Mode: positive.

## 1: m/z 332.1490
mz 105.034 abund 11 C7H5O+ benzoyl, mz 149.060 abund 100 C9H9O2+ (piece *CCOC(=O)c1ccccc1), mz 150.063 abund 12.
Best structure, with high confidence: Diethylene glycol dibenzoate, O=C(OCCOCCOC(=O)c1ccccc1)c1ccccc1 (C18H18O5, [M+NH4]+). Class: Benzene and substituted derivatives. (p = 0.97). RT = 5.1 min.
Chance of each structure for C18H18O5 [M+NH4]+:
- 0.97 Diethylene glycol dibenzoate, O=C(OCCOCCOC(=O)c1ccccc1)c1ccccc1
- 0.03 other

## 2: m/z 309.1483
mz 107.049 abund 48 C7H7O+, mz 133.065 abund 51 C9H9O+, mz 137.060 abund 64 C8H9O2+, mz 161.060 abund 39 C10H9O2+, mz 162.067 abund 66 C10H10O2+•, mz 185.096 abund 21 C13H13O+, mz 229.086 abund 22 C14H13O3+, mz 235.075 abund 52 C16H11O2+, mz 267.101 abund 24 C17H15O3+, mz 309.148 abund 100 C20H21O3+ (precursor).
The ion is C20H21O3+. (p = 0.98). RT = 4.5 min

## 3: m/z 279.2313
mz 81.070 abund 98 C6H9+, mz 95.086 abund 100 C7H11+, mz 109.101 abund 42 C8H13+, mz 123.117 abund 25 C9H15+, mz 137.132 abund 16 C10H17+, mz 167.085 abund 25, mz 195.080 abund 25, mz 223.075 abund 47, mz 251.070 abund 28, mz 279.231 abund 30 C18H31O2+ (precursor).
The ion is C18H31O2+. (p = 1.00). RT = 5.2 min

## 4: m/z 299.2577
mz 81.070 abund 87 C6H9+, mz 83.086 abund 73 C6H11+, mz 85.102 abund 30 C6H13+, mz 95.086 abund 100 C7H11+, mz 97.102 abund 77 C7H13+, mz 109.101 abund 66 C8H13+, mz 111.117 abund 39 C8H15+, mz 123.117 abund 35 C9H15+, mz 245.226 abund 36 C18H29+, mz 263.237 abund 34 C18H31O+.
The ion is C18H35O3+. (p = 1.00). RT = 5.6 min

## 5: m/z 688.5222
mz 85.102 abund 15 C6H13+, mz 87.045 abund 11 C4H7O2+, mz 89.060 abund 100 C4H9O2+, mz 90.063 abund 5, mz 97.102 abund 5 C7H13+, mz 117.091 abund 10 C6H13O2+, mz 133.086 abund 55 C6H13O3+, mz 177.112 abund 18 C8H17O4+, mz 257.247 abund 6 C16H33O2+, mz 283.263 abund 6.
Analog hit: Polidocanol | CCCCCCCCCCCCOCCOCCOCCOCCOCCOCCOCCOCCOCCO | [M+NH4]+ | delta +88.0524 | +C4H8O2. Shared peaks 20, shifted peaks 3. Formula C34H70O12, [M+NH4]+. Treat the relationship as a lead only. RT = 5.5 min

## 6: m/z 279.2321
mz 81.070 abund 95 C6H9+, mz 93.071 abund 50, mz 95.086 abund 100 C7H11+, mz 107.086 abund 62 C8H11+, mz 109.065 abund 42 C7H9O+, mz 109.102 abund 70 C8H13+, mz 119.086 abund 39 C9H11+, mz 121.101 abund 69 C9H13+, mz 135.117 abund 38 C10H15+, mz 149.023 abund 35.
The ion is C18H31O2+. (p = 1.00). RT = 4.7 min

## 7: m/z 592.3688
mz 97.102 abund 54 C7H13+, mz 125.096 abund 93, mz 171.101 abund 26 C9H15O3+, mz 189.112 abund 100 C9H17O4+, mz 227.128 abund 98 C12H19O4+, mz 245.138 abund 27 C12H21O5+, mz 369.227 abund 47 C20H33O6+, mz 387.237 abund 64 C20H35O7+, mz 415.232 abund 36 C21H35O8+, mz 539.321 abund 28 C29H47O9+.
C29H54NO11+; most likely C29H50O11 as [M+NH4]+. No structure assigned. (p = 1.00). RT = 4.8 min

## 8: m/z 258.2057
mz 76.040 abund 100 C2H6NO2+, mz 76.076 abund 9, mz 81.070 abund 8 C6H9+, mz 83.086 abund 9 C6H11+, mz 85.102 abund 15 C6H13+, mz 95.086 abund 24 C7H11+, mz 97.102 abund 5 C7H13+, mz 109.102 abund 17 C8H13+, mz 123.117 abund 4 C9H15+, mz 183.174 abund 13 C12H23O+.
Formula C14H27NO3, ion [M+H]+. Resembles N-Lauroylglycine (CCCCCCCCCCCC(=O)NCC(=O)O) but not peak for peak; possibly an isomer. Chain isomers are possible. Compound class: Organic acids and derivatives > Carboxylic acids and derivatives. RT = 5.0 min

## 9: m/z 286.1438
mz 81.070 abund 6, mz 95.086 abund 7, mz 109.102 abund 5, mz 112.076 abund 6 C6H10NO+, mz 135.044 abund 15 C8H7O2+, mz 171.044 abund 5 C11H7O2+, mz 201.055 abund 100 C12H9O3+, mz 202.058 abund 16, mz 240.232 abund 5, mz 286.144 abund 82 C17H20NO3+ (precursor).
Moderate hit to Piperine, O=C(C=CC=Cc1ccc2c(c1)OCO2)N1CCCCC1; C17H19NO3 as [M+H]+. The formula is firmer than the structure. Belongs to Alkaloids and derivatives. RT = 4.7 min

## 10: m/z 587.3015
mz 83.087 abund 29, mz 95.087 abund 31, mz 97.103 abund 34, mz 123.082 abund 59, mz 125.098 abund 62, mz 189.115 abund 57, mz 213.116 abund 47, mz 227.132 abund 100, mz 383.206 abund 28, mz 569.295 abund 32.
No confident match or formula. RT = 4.7 min

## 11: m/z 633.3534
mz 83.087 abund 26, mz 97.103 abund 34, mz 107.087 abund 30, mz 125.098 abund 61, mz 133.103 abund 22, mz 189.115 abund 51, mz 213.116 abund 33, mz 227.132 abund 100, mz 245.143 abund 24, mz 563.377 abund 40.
No annotation. RT = 4.6 min

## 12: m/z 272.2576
mz 81.070 abund 11 C6H9+, mz 95.086 abund 15 C7H11+, mz 109.102 abund 12 C8H13+, mz 135.117 abund 10 C10H15+, mz 224.237 abund 15 C15H30N+, mz 227.127 abund 26, mz 236.237 abund 10 C16H30N+, mz 254.248 abund 100 C16H32NO+, mz 255.251 abund 21, mz 272.258 abund 17 C16H34NO2+ (precursor).
The ion is C16H34NO2+. (p = 0.91). RT = 4.7 min

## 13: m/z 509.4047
mz 85.102 abund 24 C6H13+, mz 87.045 abund 4 C4H7O2+, mz 89.060 abund 100, mz 90.063 abund 5, mz 117.091 abund 5 C6H13O2+, mz 133.086 abund 60, mz 134.089 abund 4, mz 177.112 abund 14, mz 283.175 abund 4 C12H27O7+, mz 327.201 abund 4 C14H31O8+.
C27H57O8+; most likely C27H56O8 as [M+H]+. No structure assigned. Class: Organooxygen compounds. (p = 0.99). RT = 5.6 min.
Chance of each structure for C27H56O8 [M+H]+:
- 0.13 CCCCCCCCCCCCCOCCOCCOCCOCCOCCOCCOCCO
- 0.09 CC(C)CCCCCCCCCCOCCOCCOCCOCCOCCOCCOCCO
- 0.78 other

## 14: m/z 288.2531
mz 88.076 abund 49 C4H10NO+, mz 89.079 abund 2, mz 95.086 abund 3, mz 106.087 abund 100 C4H12NO2+, mz 107.090 abund 4, mz 227.200 abund 19 C14H27O2+, mz 228.204 abund 4, mz 269.267 abund 2, mz 270.243 abund 3, mz 288.253 abund 16 C16H34NO3+ (precursor).
[M+H]+ of C16H33NO3: Lauryl diethanolamide, CCCCCCCCCCCC(=O)N(CCO)CCO, or an isomer much like it. Class: Fatty Acyls. (p = 0.99). RT = 4.9 min.
Chance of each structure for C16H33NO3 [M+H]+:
- 0.16 Lauryl diethanolamide, CCCCCCCCCCCC(=O)N(CCO)CCO
- 0.84 other

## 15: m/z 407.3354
mz 81.070 abund 4, mz 85.102 abund 18 C6H13+, mz 89.060 abund 100, mz 90.064 abund 5, mz 97.102 abund 5 C7H13+, mz 123.117 abund 7, mz 133.086 abund 42, mz 177.112 abund 6, mz 239.149 abund 8 C10H23O6+, mz 366.139 abund 6.
Level 3: C22H46O6 | [M+H]+ | Laureth-5 or isomer | C(CCCCCCCCCCC)OCCOCCOCCOCCOCCO Chain, branch and double-bond positions are not determined. Class: Organooxygen compounds. RT = 5.4 min

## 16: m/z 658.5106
mz 85.102 abund 20 C6H13+, mz 87.045 abund 9 C4H7O2+, mz 89.060 abund 100 C4H9O2+, mz 90.064 abund 4, mz 117.091 abund 8 C6H13O2+, mz 133.086 abund 64 C6H13O3+, mz 177.112 abund 21 C8H17O4+, mz 221.138 abund 5 C10H21O5+, mz 271.263 abund 4 C17H35O2+, mz 641.484 abund 5 C33H69O11+.
Level 3: related to the [M+NH4]+ ion of Polidocanol, CCCCCCCCCCCCOCCOCCOCCOCCOCCOCCOCCOCCOCCO, with +C3H6O (+58.0419 Da). 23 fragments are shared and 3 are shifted. Likely C33H68O11, observed as [M+NH4]+. The formula is firmer than the structure. RT = 5.6 min

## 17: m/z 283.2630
mz 81.070 abund 83 C6H9+, mz 83.086 abund 100 C6H11+, mz 85.102 abund 63 C6H13+, mz 95.086 abund 95 C7H11+, mz 97.102 abund 96 C7H13+, mz 107.086 abund 59 C8H11+, mz 121.101 abund 80 C9H13+, mz 135.117 abund 89 C10H15+, mz 149.132 abund 74 C11H17+, mz 247.242 abund 77 C18H31+.
The ion is C18H35O2+. (p = 1.00). RT = 5.5 min

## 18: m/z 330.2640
mz 81.070 abund 100 C6H9+, mz 93.070 abund 72 C7H9+, mz 95.086 abund 73 C7H11+, mz 107.086 abund 47 C8H11+, mz 109.101 abund 76 C8H13+, mz 121.101 abund 43 C9H13+, mz 139.112 abund 50 C9H15O+, mz 148.988 abund 91, mz 173.117 abund 64 C9H17O3+, mz 277.216 abund 78 C18H29O2+.
C18H36NO4+; most likely C18H32O4 as [M+NH4]+. No structure assigned. (p = 0.95). RT = 4.9 min

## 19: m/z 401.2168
mz 83.086 abund 31 C6H11+, mz 97.102 abund 21 C7H13+, mz 101.060 abund 36 C5H9O2+, mz 111.044 abund 64 C6H7O2+, mz 125.096 abund 27, mz 129.055 abund 70 C6H9O3+, mz 147.065 abund 43 C6H11O4+, mz 183.102 abund 30 C10H15O3+, mz 201.112 abund 100 C10H17O4+, mz 401.218 abund 26 C20H33O8+ (precursor).
The ion is C20H33O8+. (p = 0.91). RT = 4.8 min

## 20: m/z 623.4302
mz 81.070 abund 25 C6H9+, mz 89.060 abund 35, mz 95.086 abund 39 C7H11+, mz 107.086 abund 30 C8H11+, mz 109.102 abund 30 C8H13+, mz 163.075 abund 62 C10H11O2+, mz 283.263 abund 28 C18H35O2+, mz 435.326 abund 36 C30H43O2+, mz 605.420 abund 24 C39H57O5+, mz 623.433 abund 100 C39H59O6+ (precursor).
The ion is C39H59O6+. (p = 0.97). RT = 5.6 min

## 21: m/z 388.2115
mz 95.086 abund 14 C7H11+, mz 97.102 abund 14 C7H13+, mz 105.034 abund 27 C7H5O+, mz 125.096 abund 11, mz 132.102 abund 31, mz 163.075 abund 100 C10H11O2+, mz 164.079 abund 12, mz 255.231 abund 22, mz 269.247 abund 17, mz 283.262 abund 21.
The ion is C22H30NO5+. (p = 0.98). RT = 5.4 min

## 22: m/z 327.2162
mz 81.070 abund 43 C6H9+, mz 83.086 abund 100 C6H11+, mz 93.070 abund 41 C7H9+, mz 95.086 abund 54 C7H11+, mz 97.102 abund 34 C7H13+, mz 107.086 abund 34 C8H11+, mz 111.081 abund 67 C7H11O+, mz 125.096 abund 38, mz 139.075 abund 38 C8H11O2+, mz 175.097 abund 91 C8H15O4+.
The ion is C18H31O5+. This ion alone may not settle the call. (p = 0.96). RT = 4.8 min

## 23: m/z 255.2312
mz 81.070 abund 81 C6H9+, mz 83.086 abund 100 C6H11+, mz 95.086 abund 84 C7H11+, mz 97.102 abund 86 C7H13+, mz 107.086 abund 56 C8H11+, mz 109.101 abund 54 C8H13+, mz 121.101 abund 75 C9H13+, mz 135.117 abund 81 C10H15+, mz 149.132 abund 66, mz 219.211 abund 82 C16H27+.
The ion is C16H31O2+. Class: Fatty Acyls. (p = 1.00). RT = 5.2 min

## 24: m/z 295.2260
mz 81.070 abund 82 C6H9+, mz 93.070 abund 54 C7H9+, mz 95.086 abund 80 C7H11+, mz 107.086 abund 55 C8H11+, mz 109.101 abund 63 C8H13+, mz 121.101 abund 46 C9H13+, mz 133.065 abund 68 C9H9O+, mz 277.216 abund 100 C18H29O2+, mz 279.231 abund 61, mz 295.226 abund 45 C18H31O3+ (precursor).
The ion is C18H31O3+. (p = 1.00). RT = 4.9 min

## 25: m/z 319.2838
mz 85.102 abund 17 C6H13+, mz 89.060 abund 100, mz 90.063 abund 5, mz 97.102 abund 2 C7H13+, mz 107.071 abund 5 C4H11O3+, mz 133.086 abund 18, mz 151.096 abund 29 C6H15O4+, mz 152.100 abund 2.
Formula C18H38O4, ion [M+H]+. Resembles Triethylene Glycol Monododecyl Ether (CCCCCCCCCCCCOCCOCCOCCO) but not peak for peak; possibly an isomer. Chain isomers are possible. RT = 5.3 min

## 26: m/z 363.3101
mz 85.102 abund 16 C6H13+, mz 89.060 abund 100, mz 90.064 abund 5, mz 107.071 abund 6 C4H11O3+, mz 133.086 abund 36, mz 134.089 abund 3, mz 151.097 abund 5 C6H15O4+, mz 177.112 abund 6, mz 195.123 abund 21 C8H19O5+, mz 363.312 abund 5 C20H43O5+ (precursor).
The ion is C20H43O5+. Class: Organooxygen compounds. (p = 1.00). RT = 5.5 min

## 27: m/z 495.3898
mz 85.102 abund 17 C6H13+, mz 87.045 abund 4 C4H7O2+, mz 89.060 abund 100 C4H9O2+, mz 90.063 abund 5, mz 97.102 abund 5 C7H13+, mz 117.091 abund 4 C6H13O2+, mz 133.086 abund 49 C6H13O3+, mz 134.089 abund 3, mz 177.112 abund 12 C8H17O4+, mz 451.363 abund 3.
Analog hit: Laureth-5 | CCCCCCCCCCCCOCCOCCOCCOCCOCCO | [M+H]+ | delta +88.0524 | +C4H8O2. (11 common, 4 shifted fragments) Formula C26H54O8, [M+H]+. Treat the relationship as a lead only. RT = 5.5 min

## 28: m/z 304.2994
mz 91.055 abund 45 C7H7+, mz 92.058 abund 4, mz 212.237 abund 27 C14H30N+, mz 213.240 abund 5, mz 304.299 abund 100 C21H38N+ (precursor).
[M]+ of C21H38N: Benzododecinium, CCCCCCCCCCCC[N+](C)(C)Cc1ccccc1, or an isomer much like it. Class: Benzene and substituted derivatives. (p = 0.97). RT = 5.2 min.
Chance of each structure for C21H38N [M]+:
- 0.97 Benzododecinium, CCCCCCCCCCCC[N+](C)(C)Cc1ccccc1
- 0.03 other

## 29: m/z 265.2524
mz 81.070 abund 51 C6H9+, mz 83.086 abund 48 C6H11+, mz 95.086 abund 62 C7H11+, mz 97.102 abund 44 C7H13+, mz 109.101 abund 41 C8H13+, mz 121.101 abund 40 C9H13+, mz 135.117 abund 36 C10H15+, mz 149.132 abund 26 C11H17+, mz 247.242 abund 50 C18H31+, mz 265.252 abund 100 C18H33O+ (precursor).
The ion is C18H33O+. Class: Fatty Acyls. (p = 1.00). RT = 5.5 min

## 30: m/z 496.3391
mz 86.097 abund 16 C5H12N+, mz 89.060 abund 3, mz 95.086 abund 3, mz 104.107 abund 79 C5H14NO+, mz 105.111 abund 5, mz 125.000 abund 7 C2H6O4P+, mz 184.073 abund 100 C5H15NO4P+, mz 185.077 abund 6, mz 478.329 abund 6 C24H49NO6P+, mz 496.340 abund 18 C24H51NO7P+ (precursor).
LPC 16:0, C24H50NO7P, [M+H]+; lysophosphatidylcholine by its class-specific fragments. The spectrum gives chain length, not branching or attachment site. RT = 5.2 min

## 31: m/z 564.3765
mz 97.102 abund 60 C7H13+, mz 107.086 abund 26 C8H11+, mz 125.096 abund 100, mz 189.112 abund 79 C9H17O4+, mz 227.127 abund 28 C12H19O4+, mz 245.138 abund 23 C12H21O5+, mz 359.243 abund 33 C19H35O6+, mz 369.227 abund 35, mz 387.237 abund 73 C20H35O7+, mz 529.337 abund 24 C28H49O9+.
C28H54NO10+; most likely C28H50O10 as [M+NH4]+. No structure assigned. (p = 0.96). RT = 4.7 min

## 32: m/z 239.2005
mz 81.070 abund 74 C6H9+, mz 83.086 abund 28 C6H11+, mz 95.086 abund 98 C7H11+, mz 97.102 abund 27 C7H13+, mz 105.034 abund 23, mz 109.101 abund 51 C8H13+, mz 121.101 abund 23 C9H13+, mz 123.117 abund 25 C9H15+, mz 203.179 abund 31 C15H23+, mz 211.206 abund 100 C14H27O+.
The ion is C15H27O2+. (p = 1.00). RT = 4.6 min

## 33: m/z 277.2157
mz 81.070 abund 55 C6H9+, mz 93.070 abund 50 C7H9+, mz 95.086 abund 55 C7H11+, mz 105.070 abund 25 C8H9+, mz 107.086 abund 45 C8H11+, mz 109.101 abund 34 C8H13+, mz 121.101 abund 35 C9H13+, mz 133.101 abund 28 C10H13+, mz 135.117 abund 34 C10H15+, mz 277.216 abund 100 C18H29O2+ (precursor).
The ion is C18H29O2+. Possibly formed in the source. (p = 1.00). RT = 4.9 min

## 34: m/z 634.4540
mz 85.102 abund 15 C6H13+, mz 87.045 abund 14 C4H7O2+, mz 89.060 abund 100 C4H9O2+, mz 121.065 abund 8 C8H9O+, mz 133.086 abund 63 C6H13O3+, mz 177.112 abund 20 C8H17O4+, mz 247.205 abund 9 C17H27O+, mz 291.231 abund 12 C19H31O2+, mz 539.415 abund 19, mz 556.442 abund 12.
C33H60O10, [M+NH4]+: Nonoxynol-9 or an isomer (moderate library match). CCCCCCCCCc1ccc(OCCOCCOCCOCCOCCOCCOCCOCCOCCO)cc1. Compound class: Phenol ethers. RT = 5.4 min

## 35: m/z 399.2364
mz 81.070 abund 26 C6H9+, mz 83.086 abund 29 C6H11+, mz 97.102 abund 66 C7H13+, mz 107.086 abund 22 C8H11+, mz 109.101 abund 100 C8H13+, mz 125.096 abund 76, mz 173.117 abund 23 C9H17O3+, mz 189.112 abund 58 C9H17O4+, mz 227.128 abund 47 C12H19O4+, mz 399.238 abund 74 C21H35O7+ (precursor).
The ion is C21H35O7+. Possibly formed in the source. (p = 0.94). RT = 5.1 min

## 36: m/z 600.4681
mz 85.102 abund 16 C6H13+, mz 87.045 abund 7 C4H7O2+, mz 89.060 abund 100 C4H9O2+, mz 90.063 abund 5, mz 117.091 abund 7 C6H13O2+, mz 133.086 abund 56 C6H13O3+, mz 177.112 abund 18 C8H17O4+, mz 257.247 abund 7 C16H33O2+, mz 301.273 abund 5 C18H37O3+, mz 583.441 abund 7 C30H63O10+.
C30H66NO10+; most likely C30H62O10 as [M+NH4]+. No structure assigned. Class: Organooxygen compounds. (p = 0.97). RT = 5.5 min.
Chance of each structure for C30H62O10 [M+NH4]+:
- 0.51 CCCCCCCCCCOCC(C)OCC(C)OCCOCCOCCOCCOCCOCCOCCO
- 0.03 Polidocanol, CCCCCCCCCCCCOCCOCCOCCOCCOCCOCCOCCOCCOCCO
- 0.46 other

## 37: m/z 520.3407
mz 86.097 abund 13 C5H12N+, mz 104.107 abund 27 C5H14NO+, mz 125.000 abund 6 C2H6O4P+, mz 149.060 abund 9 C9H9O2+, mz 184.073 abund 100 C5H15NO4P+, mz 185.077 abund 6, mz 502.329 abund 2, mz 520.345 abund 11 C26H51NO7P+ (precursor).
[M+H]+ of LPC 18:2, C26H50NO7P (rule-based lipid annotation). RT = 5.1 min

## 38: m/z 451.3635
mz 85.102 abund 16 C6H13+, mz 87.045 abund 3, mz 89.060 abund 100, mz 90.064 abund 5, mz 97.102 abund 3, mz 117.091 abund 3, mz 133.086 abund 42, mz 134.089 abund 3, mz 177.112 abund 10, mz 283.175 abund 4 C12H27O7+.
The ion is C24H51O7+. Class: Organooxygen compounds. (p = 1.00). RT = 5.5 min

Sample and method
Organism or sample type: Homo sapiens
Mass spectrometer: Q Exactive
Preparation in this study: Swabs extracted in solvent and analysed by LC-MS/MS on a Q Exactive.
This injection: material: skin swab
Dataset: MS Group 3 through 3
MassIVE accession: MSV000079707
